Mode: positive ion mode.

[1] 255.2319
+++ (over 50%)	55.0544 [C4H7+] / 57.0701 [C4H9+] / 69.0699 [C5H9+] / 71.0855 [C5H11+] / 81.0699 [C6H9+] / 83.0854 [C6H11+] / 95.0854 [C7H11+] / 97.1012 [C7H13+] / 219.2105 [C16H27+]
++ (10 to 50%)	67.0543 [C5H7+] / 109.1014 [C8H13+] / 135.1165 [C10H15+] / 149.1326 / 237.2210 [C16H29O+]
Call: Composition C16H31O2+; not identified further. Likely class: Fatty Acyls. (p = 1.00). Observed at 1.5 min.

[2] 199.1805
+++ (over 50%)	74.0964 [C4H12N+]
++ (10 to 50%)	55.0545 [C4H7+] / 57.0700 [C4H9+] / 67.0542 [C5H7+] / 69.0698 [C5H9+] / 79.0542 [C6H7+] / 81.0699 [C6H9+] / 83.0854 [C6H11+] / 93.0699 [C7H9+] / 95.0854 [C7H11+] / 100.0756 [C5H10NO+] / 107.0853 [C8H11+] / 135.1170 [C10H15+] / 199.1818 [precursor]
Call: Ion C11H23N2O+, likely [M+H]+ of C11H22N2O; structure open. Likely class: Organic carbonic acids and derivatives. (p = 0.93). Observed at 1.4 min.
Ranked candidates for C11H22N2O [M+H]+: 3-cyclohexyl-1,1-diethylurea, CCN(CC)C(=O)NC1CCCCC1 (32%) | other (68%)

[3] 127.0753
+++ (over 50%)	81.0698 [C6H9+]
++ (10 to 50%)	55.0544 [C4H7+] / 57.0337 [C3H5O+] / 57.0701 [C4H9+] / 67.0542 [C5H7+] / 71.0491 [C4H7O+] / 79.0541 [C6H7+] / 81.0334 [C5H5O+] / 85.0283 [C4H5O2+] / 85.0647 [C5H9O+] / 109.0282 / 109.0648 [C7H9O+] / 109.1010 / 127.0754 [precursor]
Call: Composition C7H11O2+; not identified further. (p = 1.00). Observed at 1.4 min.

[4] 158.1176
+++ (over 50%)	95.0855 [C7H11+] / 125.0024
++ (10 to 50%)	55.9346 / 56.0498 [C3H6N+] / 69.0698 [C5H9+] / 78.9969 / 86.0965 [C5H12N+] / 97.0076 / 102.0912 [C5H12NO+] / 106.9918 / 111.9685 / 112.1121 [C7H14N+] / 141.0909 [C8H13O2+] / 158.1171 [precursor]
Call: Composition C8H16NO2+; not identified further. (p = 1.00). Observed at 1.4 min.
Ranked candidates for C8H15NO2 [M+H]+: 2-aminooct-4-enoic acid, CCCC=CCC(N)C(=O)O (12%) | 2-amino-6-methylhept-5-enoic acid, CC(C)=CCCC(N)C(=O)O (3%) | other (85%)

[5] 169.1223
+++ (over 50%)	67.0542 [C5H7+] / 81.0698 [C6H9+] / 95.0855 [C7H11+]
++ (10 to 50%)	55.0545 [C4H7+] / 57.0337 [C3H5O+] / 71.0491 [C4H7O+] / 79.0543 [C6H7+] / 85.0647 [C5H9O+] / 105.0696 [C8H9+] / 109.0646 [C7H9O+] / 109.1012 [C8H13+] / 123.0803 [C8H11O+] / 123.1166 [C9H15+] / 151.0750
Call: Composition C10H17O2+; not identified further. (p = 1.00). Observed at 1.4 min.

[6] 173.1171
+++ (over 50%)	67.0543 [C5H7+] / 109.1011 [C8H13+]
++ (10 to 50%)	55.0544 [C4H7+] / 71.0492 [C4H7O+] / 72.9371 / 81.0697 [C6H9+] / 83.0853 [C6H11+] / 85.0647 [C5H9O+] / 95.0855 [C7H11+] / 109.0650 [C7H9O+] / 127.0753 [C7H11O2+] / 128.9508 / 149.9606 / 155.1068 [C9H15O2+]
Call: Composition C9H17O3+; not identified further. (p = 1.00). Observed at 1.4 min.

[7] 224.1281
+++ (over 50%)	93.0698 [C7H9+] / 224.1278 [precursor]
++ (10 to 50%)	58.0652 [C3H8N+] / 79.0541 [C6H7+] / 121.0646 [C8H9O+] / 155.9742 / 156.9824 / 165.0544 [C9H9O3+] / 177.9561 / 200.9724
+ (up to 10%)	60.0809 [C3H10N+] / 91.0540 [C7H7+] / 137.9643 / 159.9462
Call: Composition C12H18NO3+; not identified further. (p = 1.00). Observed at 1.5 min.

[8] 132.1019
+++ (over 50%)	86.0963 [C5H12N+]
++ (10 to 50%)	72.9371 / 90.9476 / 113.9636
+ (up to 10%)	69.0698 [C5H9+]
Call: Ion C6H14NO2+, likely [M+H]+ of C6H13NO2; structure open. Likely class: Carboxylic acids and derivatives. (p = 0.98). Observed at 1.5 min.
Ranked candidates for C6H13NO2 [M+H]+: Leucine, CC(C)CC(N)C(=O)O (33%) | Isoleucine, CCC(C)C(N)C(=O)O (14%) | other (53%)

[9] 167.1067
+++ (over 50%)	79.0542 [C6H7+] / 93.0699 [C7H9+] / 107.0854 [C8H11+] / 115.9700 / 121.1011 [C9H13+] / 167.1062 [precursor]
++ (10 to 50%)	57.0336 [C3H5O+] / 67.0542 [C5H7+] / 81.0334 [C5H5O+] / 81.0698 [C6H9+] / 83.0491 [C5H7O+] / 121.0651 [C8H9O+] / 138.9858 / 149.0959 [C10H13O+]
Call: Ion C10H15O2+, likely [M+H]+ of C10H14O2; structure open. (p = 0.74). Observed at 1.5 min.

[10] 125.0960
+++ (over 50%)	55.0544 [C4H7+] / 69.0698 [C5H9+] / 79.0540 [C6H7+] / 81.0697 [C6H9+] / 97.0646 [C6H9O+] / 125.0958 [precursor]
++ (10 to 50%)	55.0181 [C3H3O+] / 57.0336 [C3H5O+] / 67.0541 [C5H7+] / 81.0333 [C5H5O+] / 83.0489 [C5H7O+] / 97.0282 / 97.1010 [C7H13+] / 107.0853 [C8H11+]
Call: Composition C8H13O+; not identified further. (p = 1.00). Observed at 1.4 min.

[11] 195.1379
+++ (over 50%)	89.0596
++ (10 to 50%)	133.0857 / 138.0659
+ (up to 10%)	67.0542 [C5H7+] / 69.0699 [C5H9+] / 79.0542 [C6H7+] / 81.0334 [C5H5O+] / 81.0698 [C6H9+] / 93.0698 [C7H9+] / 95.0492 [C6H7O+] / 95.0853 [C7H11+] / 107.0854 [C8H11+] / 121.1011 [C9H13+] / 195.1382 [precursor]
Call: Composition C12H19O2+; not identified further. (p = 1.00). Observed at 1.4 min.

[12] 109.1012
+++ (over 50%)	67.0543 [C5H7+] / 109.1010 [precursor]
++ (10 to 50%)	81.0698 [C6H9+]
+ (up to 10%)	53.0388 / 55.0544 [C4H7+] / 65.0387 / 69.0698 / 79.0541 [C6H7+] / 81.0334 / 86.0062 / 107.0852
Call: Composition C8H13+; not identified further. (p = 1.00). Observed at 1.4 min.

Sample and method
MS platform: Q Exactive
Run type: blank
Study: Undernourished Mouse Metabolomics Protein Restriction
